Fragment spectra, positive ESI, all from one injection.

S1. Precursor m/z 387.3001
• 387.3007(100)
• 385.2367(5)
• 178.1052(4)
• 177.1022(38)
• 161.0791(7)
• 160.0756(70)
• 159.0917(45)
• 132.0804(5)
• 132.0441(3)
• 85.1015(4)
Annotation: C24H39N2O2+; most likely C24H38N2O2 as [M+H]+. No structure assigned. Class: Indoles and derivatives. Confidence 0.93. Retention time: 717 s.
Assigned peaks: m/z 85.1015 C6H13+; m/z 132.0441 C8H6NO+; m/z 132.0804 C9H10N+; m/z 159.0917 C10H11N2+; m/z 160.0756 C10H10NO+; m/z 177.1022 C10H13N2O+; m/z 387.3007 C24H39N2O2+ precursor
Structure candidates for C24H38N2O2 [M+H]+, most likely first: N-[2-(5-hydroxy-1H-indol-3-yl)ethyl]tetradecanamide, CCCCCCCCCCCCCC(=O)NCCc1c[nH]c2ccc(O)cc12 (in silico) (11%); none of these (89%)

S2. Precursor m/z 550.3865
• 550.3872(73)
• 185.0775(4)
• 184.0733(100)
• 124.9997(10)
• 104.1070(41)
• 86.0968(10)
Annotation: Lipid: LPC 20:1 (C28H56NO7P, [M+H]+). Retention time: 738 s.
Assigned peaks: m/z 86.0968 C5H12N+; m/z 104.1070 C5H14NO+; m/z 124.9997 C2H6O4P+; m/z 184.0733 C5H15NO4P+; m/z 550.3872 C28H57NO7P+ precursor

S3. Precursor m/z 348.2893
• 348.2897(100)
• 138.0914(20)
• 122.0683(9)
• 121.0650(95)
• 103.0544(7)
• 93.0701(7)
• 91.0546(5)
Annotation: The ion is C22H38NO2+. Class: Phenols. Confidence 1.00. Retention time: 730 s.
Assigned peaks: m/z 91.0546 C7H7+; m/z 93.0701 C7H9+; m/z 103.0544 C8H7+; m/z 121.0650 C8H9O+; m/z 138.0914 C8H12NO+; m/z 348.2897 C22H38NO2+ precursor

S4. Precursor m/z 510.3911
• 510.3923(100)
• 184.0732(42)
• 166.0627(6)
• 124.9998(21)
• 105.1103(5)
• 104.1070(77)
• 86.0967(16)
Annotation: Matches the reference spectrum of LPC O-18:0: C26H56NO6P, ion [M+H]+. Branching and the place of the chain on the backbone are not determined. Belongs to ether lysophosphatidylcholine. Retention time: 737 s.
Assigned peaks: m/z 86.0967 C5H12N+; m/z 104.1070 C5H14NO+; m/z 124.9998 C2H6O4P+; m/z 166.0627 C5H13NO3P+; m/z 184.0732 C5H15NO4P+; m/z 510.3923 C26H57NO6P+ precursor

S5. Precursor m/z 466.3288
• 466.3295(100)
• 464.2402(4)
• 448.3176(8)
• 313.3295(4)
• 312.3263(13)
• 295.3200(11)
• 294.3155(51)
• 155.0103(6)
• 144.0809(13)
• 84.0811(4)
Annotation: C23H49NO6P+; most likely C23H48NO6P as [M+H]+. No structure assigned. Class: Glycerophospholipids. Confidence 0.96. Retention time: 745 s.
Assigned peaks: m/z 84.0811 C5H10N+; m/z 144.0809 C10H10N+; m/z 155.0103 C3H8O5P+; m/z 294.3155 C20H40N+; m/z 312.3263 C20H42NO+; m/z 448.3176 C23H47NO5P+; m/z 466.3295 C23H49NO6P+ precursor
Structure candidates for C23H48NO6P [M+H]+, most likely first: CCCCCCCCC=CCCCCCCCCNCCOP(=O)(O)OCC(O)CO (in silico) (9%); none of these (91%)

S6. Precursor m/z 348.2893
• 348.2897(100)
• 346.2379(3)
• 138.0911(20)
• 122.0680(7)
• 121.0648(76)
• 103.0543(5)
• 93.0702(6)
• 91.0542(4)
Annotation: Level 2: C22H37NO2 | [M+H]+ | C(CCCCCCCCCCC)CC(=O)NCCc1ccc(O)cc1 Chain, branch and double-bond positions are not determined. Retention time: 732 s.
Assigned peaks: m/z 91.0542 C7H7+; m/z 93.0702 C7H9+; m/z 103.0543 C8H7+; m/z 121.0648 C8H9O+; m/z 138.0911 C8H12NO+; m/z 348.2897 C22H38NO2+ precursor

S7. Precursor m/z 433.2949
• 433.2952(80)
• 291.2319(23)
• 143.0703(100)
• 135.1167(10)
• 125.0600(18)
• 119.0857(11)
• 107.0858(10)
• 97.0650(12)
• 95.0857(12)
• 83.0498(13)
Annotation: The ion is C26H41O5+. Confidence 1.00. Retention time: 710 s.
Assigned peaks: m/z 83.0498 C5H7O+; m/z 95.0857 C7H11+; m/z 97.0650 C6H9O+; m/z 107.0858 C8H11+; m/z 119.0857 C9H11+; m/z 125.0600 C7H9O2+; m/z 135.1167 C10H15+; m/z 143.0703 C7H11O3+; m/z 291.2319 C19H31O2+; m/z 433.2952 C26H41O5+ precursor

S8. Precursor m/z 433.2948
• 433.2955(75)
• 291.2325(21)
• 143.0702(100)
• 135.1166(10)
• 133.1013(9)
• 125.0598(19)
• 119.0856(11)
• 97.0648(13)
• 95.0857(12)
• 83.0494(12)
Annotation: The ion is C26H41O5+. Confidence 1.00. Retention time: 709 s.
Assigned peaks: m/z 83.0494 C5H7O+; m/z 95.0857 C7H11+; m/z 97.0648 C6H9O+; m/z 119.0856 C9H11+; m/z 125.0598 C7H9O2+; m/z 133.1013 C10H13+; m/z 135.1166 C10H15+; m/z 143.0702 C7H11O3+; m/z 291.2325 C19H31O2+; m/z 433.2955 C26H41O5+ precursor

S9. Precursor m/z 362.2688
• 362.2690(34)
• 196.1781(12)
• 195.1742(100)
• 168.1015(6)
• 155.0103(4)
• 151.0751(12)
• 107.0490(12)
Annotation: The ion is C22H36NO3+. Class: Phenols. Confidence 0.99. Retention time: 731 s.
Assigned peaks: m/z 107.0490 C7H7O+; m/z 151.0751 C9H11O2+; m/z 168.1015 C9H14NO2+; m/z 195.1742 C13H23O+; m/z 362.2690 C22H36NO3+ precursor

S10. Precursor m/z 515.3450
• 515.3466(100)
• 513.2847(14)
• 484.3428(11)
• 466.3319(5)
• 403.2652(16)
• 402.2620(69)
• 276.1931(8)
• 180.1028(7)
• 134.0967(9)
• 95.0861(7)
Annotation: The ion is C28H48N2NaO5+. Class: Carboxylic acids and derivatives. Another ion of the same compound would help confirm this. Confidence 0.95. Retention time: 703 s.
Assigned peaks: m/z 95.0861 C7H11+; m/z 134.0967 C9H12N+; m/z 276.1931 C15H27NNaO2+; m/z 515.3466 C28H48N2NaO5+ precursor

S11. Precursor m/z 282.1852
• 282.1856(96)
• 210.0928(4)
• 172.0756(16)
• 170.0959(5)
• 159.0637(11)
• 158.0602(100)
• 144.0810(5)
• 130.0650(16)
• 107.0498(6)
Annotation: C19H24NO+; most likely C19H23NO as [M+H]+. No structure assigned. Confidence 0.91. Retention time: 699 s.
Assigned peaks: m/z 107.0498 C7H7O+; m/z 130.0650 C9H8N+; m/z 144.0810 C10H10N+; m/z 158.0602 C10H8NO+; m/z 170.0959 C12H12N+; m/z 172.0756 C11H10NO+; m/z 282.1856 C19H24NO+ precursor

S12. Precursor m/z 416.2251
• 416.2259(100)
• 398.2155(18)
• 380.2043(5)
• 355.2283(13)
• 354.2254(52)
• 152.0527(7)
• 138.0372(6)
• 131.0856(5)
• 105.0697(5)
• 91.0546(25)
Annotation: C24H34NO3S+; most likely C24H33NO3S as [M+H]+. No structure assigned. Confidence 0.94. Retention time: 702 s.
Assigned peaks: m/z 91.0546 C7H7+; m/z 105.0697 C8H9+; m/z 131.0856 C10H11+; m/z 138.0372 C7H8NS+; m/z 152.0527 C8H10NS+; m/z 354.2254 C23H32NS+; m/z 380.2043 C24H30NOS+; m/z 398.2155 C24H32NO2S+; m/z 416.2259 C24H34NO3S+ precursor

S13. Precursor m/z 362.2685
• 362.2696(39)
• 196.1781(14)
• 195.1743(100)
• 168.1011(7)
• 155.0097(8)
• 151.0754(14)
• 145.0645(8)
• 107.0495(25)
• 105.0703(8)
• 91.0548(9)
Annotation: The ion is C22H36NO3+. Class: Phenols. Confidence 0.99. Retention time: 728 s.
Assigned peaks: m/z 91.0548 C7H7+; m/z 105.0703 C8H9+; m/z 107.0495 C7H7O+; m/z 145.0645 C10H9O+; m/z 151.0754 C9H11O2+; m/z 168.1011 C9H14NO2+; m/z 195.1743 C13H23O+; m/z 362.2696 C22H36NO3+ precursor

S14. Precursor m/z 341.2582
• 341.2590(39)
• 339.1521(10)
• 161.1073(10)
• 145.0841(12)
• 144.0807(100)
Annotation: C22H33N2O+; most likely C22H32N2O as [M+H]+. No structure assigned. Class: Indoles and derivatives. Confidence 0.87. Retention time: 717 s.
Assigned peaks: m/z 144.0807 C10H10N+; m/z 161.1073 C10H13N2+; m/z 341.2590 C22H33N2O+ precursor

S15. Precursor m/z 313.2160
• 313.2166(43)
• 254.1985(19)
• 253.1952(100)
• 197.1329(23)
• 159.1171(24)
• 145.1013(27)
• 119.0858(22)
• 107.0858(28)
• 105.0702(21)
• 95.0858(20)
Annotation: The ion is C21H29O2+. Confidence 1.00. Retention time: 706 s.
Assigned peaks: m/z 95.0858 C7H11+; m/z 105.0702 C8H9+; m/z 107.0858 C8H11+; m/z 119.0858 C9H11+; m/z 145.1013 C11H13+; m/z 159.1171 C12H15+; m/z 197.1329 C15H17+; m/z 253.1952 C19H25+; m/z 313.2166 C21H29O2+ precursor

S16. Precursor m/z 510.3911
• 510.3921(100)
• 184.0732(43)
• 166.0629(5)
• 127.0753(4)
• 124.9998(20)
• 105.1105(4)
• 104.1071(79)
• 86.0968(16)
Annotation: C26H56NO6P, seen as [M+H]+: LPC O-18:0. (ether lysophosphatidylcholine). Retention time: 735 s.
Assigned peaks: m/z 86.0968 C5H12N+; m/z 104.1071 C5H14NO+; m/z 124.9998 C2H6O4P+; m/z 166.0629 C5H13NO3P+; m/z 184.0732 C5H15NO4P+; m/z 510.3921 C26H57NO6P+ precursor

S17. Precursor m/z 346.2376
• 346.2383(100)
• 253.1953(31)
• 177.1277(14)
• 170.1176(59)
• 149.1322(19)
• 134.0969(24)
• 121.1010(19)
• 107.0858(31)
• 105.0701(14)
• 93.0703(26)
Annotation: The ion is C21H32NO3+. Confidence 0.99. Retention time: 708 s.
Assigned peaks: m/z 93.0703 C7H9+; m/z 105.0701 C8H9+; m/z 107.0858 C8H11+; m/z 121.1010 C9H13+; m/z 134.0969 C9H12N+; m/z 149.1322 C11H17+; m/z 170.1176 C9H16NO2+; m/z 177.1277 C12H17O+; m/z 253.1953 C19H25+; m/z 346.2383 C21H32NO3+ precursor

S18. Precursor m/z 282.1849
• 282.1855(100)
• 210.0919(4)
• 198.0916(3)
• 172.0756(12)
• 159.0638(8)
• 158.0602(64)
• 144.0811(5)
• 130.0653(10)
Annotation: C19H24NO+; most likely C19H23NO as [M+H]+. No structure assigned. Confidence 0.91. Retention time: 696 s.
Assigned peaks: m/z 130.0653 C9H8N+; m/z 144.0811 C10H10N+; m/z 158.0602 C10H8NO+; m/z 172.0756 C11H10NO+; m/z 198.0916 C13H12NO+; m/z 282.1855 C19H24NO+ precursor

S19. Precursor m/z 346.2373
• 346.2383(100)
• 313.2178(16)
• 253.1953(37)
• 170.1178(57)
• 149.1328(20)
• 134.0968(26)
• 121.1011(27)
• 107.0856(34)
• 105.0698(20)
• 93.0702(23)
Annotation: The ion is C21H32NO3+. Confidence 0.99. Retention time: 705 s.
Assigned peaks: m/z 93.0702 C7H9+; m/z 105.0698 C8H9+; m/z 107.0856 C8H11+; m/z 121.1011 C9H13+; m/z 134.0968 C9H12N+; m/z 149.1328 C11H17+; m/z 170.1178 C9H16NO2+; m/z 253.1953 C19H25+; m/z 346.2383 C21H32NO3+ precursor

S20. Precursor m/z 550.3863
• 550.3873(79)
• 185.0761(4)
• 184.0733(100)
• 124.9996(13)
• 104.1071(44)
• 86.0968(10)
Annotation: Lipid: LPC 20:1 (C28H56NO7P, [M+H]+). Retention time: 736 s.
Assigned peaks: m/z 86.0968 C5H12N+; m/z 104.1071 C5H14NO+; m/z 124.9996 C2H6O4P+; m/z 184.0733 C5H15NO4P+; m/z 550.3873 C28H57NO7P+ precursor

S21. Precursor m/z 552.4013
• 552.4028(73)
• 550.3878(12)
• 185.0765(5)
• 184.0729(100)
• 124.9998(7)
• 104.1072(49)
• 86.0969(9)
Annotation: LPC 20:0, C28H58NO7P, [M+H]+; lysophosphatidylcholine by its class-specific fragments. Retention time: 741 s.
Assigned peaks: m/z 86.0969 C5H12N+; m/z 104.1072 C5H14NO+; m/z 124.9998 C2H6O4P+; m/z 184.0729 C5H15NO4P+; m/z 552.4028 C28H59NO7P+ precursor

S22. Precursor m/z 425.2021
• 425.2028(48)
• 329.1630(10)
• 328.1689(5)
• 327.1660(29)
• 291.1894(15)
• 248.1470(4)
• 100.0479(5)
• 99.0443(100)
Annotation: Unknown. Retention time: 701 s.

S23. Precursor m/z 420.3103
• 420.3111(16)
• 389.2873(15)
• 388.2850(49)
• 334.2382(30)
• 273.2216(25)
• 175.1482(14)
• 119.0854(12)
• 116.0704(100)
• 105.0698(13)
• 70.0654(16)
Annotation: C25H42NO4+; most likely C25H41NO4 as [M+H]+. No structure assigned. Confidence 0.92. Retention time: 740 s.
Assigned peaks: m/z 70.0654 C4H8N+; m/z 105.0698 C8H9+; m/z 116.0704 C5H10NO2+; m/z 119.0854 C9H11+; m/z 175.1482 C13H19+; m/z 273.2216 C19H29O+; m/z 334.2382 C20H32NO3+; m/z 388.2850 C24H38NO3+; m/z 420.3111 C25H42NO4+ precursor

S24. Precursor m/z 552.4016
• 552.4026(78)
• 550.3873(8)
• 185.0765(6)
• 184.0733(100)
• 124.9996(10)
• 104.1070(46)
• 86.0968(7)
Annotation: Level 3: LPC 20:0 | C28H58NO7P | [M+H]+. The spectrum gives chain length, not branching or attachment site. Retention time: 742 s.
Assigned peaks: m/z 86.0968 C5H12N+; m/z 104.1070 C5H14NO+; m/z 124.9996 C2H6O4P+; m/z 184.0733 C5H15NO4P+; m/z 552.4026 C28H59NO7P+ precursor

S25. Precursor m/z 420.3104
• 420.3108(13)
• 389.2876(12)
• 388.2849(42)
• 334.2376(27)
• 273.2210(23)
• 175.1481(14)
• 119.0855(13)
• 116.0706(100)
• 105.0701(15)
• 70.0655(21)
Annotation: The ion is C25H42NO4+. Confidence 1.00. Retention time: 740 s.
Assigned peaks: m/z 70.0655 C4H8N+; m/z 105.0701 C8H9+; m/z 116.0706 C5H10NO2+; m/z 119.0855 C9H11+; m/z 175.1481 C13H19+; m/z 273.2210 C19H29O+; m/z 334.2376 C20H32NO3+; m/z 388.2849 C24H38NO3+; m/z 420.3108 C25H42NO4+ precursor

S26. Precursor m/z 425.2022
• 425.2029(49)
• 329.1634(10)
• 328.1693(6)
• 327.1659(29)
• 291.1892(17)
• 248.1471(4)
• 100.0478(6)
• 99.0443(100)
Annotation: No annotation. Retention time: 703 s.

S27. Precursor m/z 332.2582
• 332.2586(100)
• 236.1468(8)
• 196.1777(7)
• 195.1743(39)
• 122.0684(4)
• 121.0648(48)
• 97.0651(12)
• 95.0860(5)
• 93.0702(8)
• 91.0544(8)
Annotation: The ion is C21H34NO2+. Class: Phenols. Confidence 1.00. Retention time: 715 s.
Assigned peaks: m/z 91.0544 C7H7+; m/z 93.0702 C7H9+; m/z 95.0860 C7H11+; m/z 97.0651 C6H9O+; m/z 121.0648 C8H9O+; m/z 195.1743 C13H23O+; m/z 332.2586 C21H34NO2+ precursor

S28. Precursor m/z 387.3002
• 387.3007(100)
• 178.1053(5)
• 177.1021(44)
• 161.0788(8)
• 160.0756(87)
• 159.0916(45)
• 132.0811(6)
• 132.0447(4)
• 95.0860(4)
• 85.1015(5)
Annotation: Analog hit: FA 18:1 amide of serotonin | [M+H]+ | delta -54.0470 | -C4H6. 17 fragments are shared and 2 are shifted. Likely C24H38N2O2, observed as [M+H]+. The link is tentative. Retention time: 718 s.
Assigned peaks: m/z 95.0860 C7H11+; m/z 132.0447 C8H6NO+; m/z 132.0811 C9H10N+; m/z 159.0916 C10H11N2+; m/z 160.0756 C10H10NO+; m/z 177.1021 C10H13N2O+; m/z 387.3007 C24H39N2O2+ precursor

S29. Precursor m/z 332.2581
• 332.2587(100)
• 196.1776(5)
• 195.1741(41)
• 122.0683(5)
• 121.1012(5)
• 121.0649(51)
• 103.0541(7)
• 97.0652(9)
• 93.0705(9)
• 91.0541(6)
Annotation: The ion is C21H34NO2+. Class: Phenols. Confidence 1.00. Retention time: 719 s.
Assigned peaks: m/z 91.0541 C7H7+; m/z 93.0705 C7H9+; m/z 97.0652 C6H9O+; m/z 103.0541 C8H7+; m/z 121.0649 C8H9O+; m/z 121.1012 C9H13+; m/z 195.1741 C13H23O+; m/z 332.2587 C21H34NO2+ precursor

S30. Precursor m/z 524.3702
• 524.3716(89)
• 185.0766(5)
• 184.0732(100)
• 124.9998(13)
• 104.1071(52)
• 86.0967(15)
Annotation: [M+H]+ of LPC 18:0, C26H54NO7P (rule-based lipid annotation). Retention time: 716 s.
Assigned peaks: m/z 86.0967 C5H12N+; m/z 104.1071 C5H14NO+; m/z 124.9998 C2H6O4P+; m/z 184.0732 C5H15NO4P+; m/z 524.3716 C26H55NO7P+ precursor

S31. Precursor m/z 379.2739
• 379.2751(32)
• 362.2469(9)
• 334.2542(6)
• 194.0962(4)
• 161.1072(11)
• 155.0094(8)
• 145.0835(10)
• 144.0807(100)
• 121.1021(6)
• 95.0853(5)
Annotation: C25H35N2O+; most likely C25H34N2O as [M+H]+. No structure assigned. Confidence 0.79. Retention time: 725 s.
Assigned peaks: m/z 95.0853 C7H11+; m/z 144.0807 C10H10N+; m/z 161.1072 C10H13N2+; m/z 194.0962 C14H12N+; m/z 362.2469 C25H32NO+; m/z 379.2751 C25H35N2O+ precursor

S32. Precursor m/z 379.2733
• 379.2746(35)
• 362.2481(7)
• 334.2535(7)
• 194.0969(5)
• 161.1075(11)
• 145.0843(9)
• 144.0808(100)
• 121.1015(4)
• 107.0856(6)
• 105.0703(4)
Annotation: C25H35N2O+; most likely C25H34N2O as [M+H]+. No structure assigned. Confidence 0.79. Retention time: 722 s.
Assigned peaks: m/z 105.0703 C8H9+; m/z 107.0856 C8H11+; m/z 121.1015 C9H13+; m/z 144.0808 C10H10N+; m/z 161.1075 C10H13N2+; m/z 194.0969 C14H12N+; m/z 334.2535 C24H32N+; m/z 362.2481 C25H32NO+; m/z 379.2746 C25H35N2O+ precursor

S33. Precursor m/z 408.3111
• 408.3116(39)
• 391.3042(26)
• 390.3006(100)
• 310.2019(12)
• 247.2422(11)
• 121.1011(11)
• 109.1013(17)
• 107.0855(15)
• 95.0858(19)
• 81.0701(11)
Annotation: C24H42NO4+; most likely C24H41NO4 as [M+H]+. No structure assigned. Confidence 0.84. Retention time: 729 s.
Assigned peaks: m/z 81.0701 C6H9+; m/z 95.0858 C7H11+; m/z 107.0855 C8H11+; m/z 109.1013 C8H13+; m/z 121.1011 C9H13+; m/z 247.2422 C18H31+; m/z 310.2019 C17H28NO4+; m/z 390.3006 C24H40NO3+; m/z 408.3116 C24H42NO4+ precursor

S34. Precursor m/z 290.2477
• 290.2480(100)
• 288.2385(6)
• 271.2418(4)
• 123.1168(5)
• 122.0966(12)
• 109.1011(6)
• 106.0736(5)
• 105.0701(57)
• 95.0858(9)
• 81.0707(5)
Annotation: C19H32NO+; most likely C19H31NO as [M+H]+. No structure assigned. Class: Fatty Acyls. Confidence 0.96. Retention time: 729 s.
Assigned peaks: m/z 95.0858 C7H11+; m/z 105.0701 C8H9+; m/z 109.1011 C8H13+; m/z 122.0966 C8H12N+; m/z 123.1168 C9H15+; m/z 290.2480 C19H32NO+ precursor
Structure candidates for C19H31NO [M+H]+, most likely first: N-(2-phenylethyl)undecanamide, CCCCCCCCCCC(=O)NCCc1ccccc1 (in silico) (17%); none of these (83%)

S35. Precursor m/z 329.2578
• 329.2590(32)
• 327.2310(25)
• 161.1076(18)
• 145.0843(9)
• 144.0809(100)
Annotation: C21H33N2O+; most likely C21H32N2O as [M+H]+. No structure assigned. Class: Indoles and derivatives. Confidence 0.92. Retention time: 700 s.
Assigned peaks: m/z 144.0809 C10H10N+; m/z 161.1076 C10H13N2+; m/z 329.2590 C21H33N2O+ precursor
Structure candidates for C21H32N2O [M+H]+, most likely first: tryptamine-C11:0, CCCCCCCCCCC(=O)NCCc1c[nH]c2ccccc12 (in silico) (7%); none of these (93%)

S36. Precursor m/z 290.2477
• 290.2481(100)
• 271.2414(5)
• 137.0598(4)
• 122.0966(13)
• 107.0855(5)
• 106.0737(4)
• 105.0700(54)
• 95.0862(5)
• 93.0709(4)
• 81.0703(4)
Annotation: C19H32NO+; most likely C19H31NO as [M+H]+. No structure assigned. Class: Fatty Acyls. Confidence 0.97. Retention time: 725 s.
Assigned peaks: m/z 81.0703 C6H9+; m/z 95.0862 C7H11+; m/z 105.0700 C8H9+; m/z 107.0855 C8H11+; m/z 122.0966 C8H12N+; m/z 290.2481 C19H32NO+ precursor
Structure candidates for C19H31NO [M+H]+, most likely first: N-(2-phenylethyl)undecanamide, CCCCCCCCCCC(=O)NCCc1ccccc1 (in silico) (17%); none of these (83%)

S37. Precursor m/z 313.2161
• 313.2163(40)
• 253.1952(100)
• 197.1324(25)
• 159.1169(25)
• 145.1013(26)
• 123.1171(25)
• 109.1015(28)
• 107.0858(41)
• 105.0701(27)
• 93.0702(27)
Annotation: The ion is C21H29O2+. Confidence 1.00. Retention time: 708 s.
Assigned peaks: m/z 93.0702 C7H9+; m/z 105.0701 C8H9+; m/z 107.0858 C8H11+; m/z 109.1015 C8H13+; m/z 123.1171 C9H15+; m/z 145.1013 C11H13+; m/z 159.1169 C12H15+; m/z 197.1324 C15H17+; m/z 253.1952 C19H25+; m/z 313.2163 C21H29O2+ precursor

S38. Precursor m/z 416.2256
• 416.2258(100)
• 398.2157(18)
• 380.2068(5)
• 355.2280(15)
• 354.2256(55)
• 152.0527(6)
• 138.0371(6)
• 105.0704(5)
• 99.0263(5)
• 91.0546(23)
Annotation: C24H34NO3S+; most likely C24H33NO3S as [M+H]+. No structure assigned. Confidence 0.94. Retention time: 704 s.
Assigned peaks: m/z 91.0546 C7H7+; m/z 99.0263 C5H7S+; m/z 105.0704 C8H9+; m/z 138.0371 C7H8NS+; m/z 152.0527 C8H10NS+; m/z 354.2256 C23H32NS+; m/z 398.2157 C24H32NO2S+; m/z 416.2258 C24H34NO3S+ precursor

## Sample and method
Source: Callyspongia (sponge)
Material: frozen sponge tissue
Extract: dichloromethane-methanol (1:1)
Setting: Solomon Islands
Method: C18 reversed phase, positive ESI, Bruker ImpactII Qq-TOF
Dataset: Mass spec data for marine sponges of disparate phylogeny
Keywords: Marine sponge, Natural products
Accession: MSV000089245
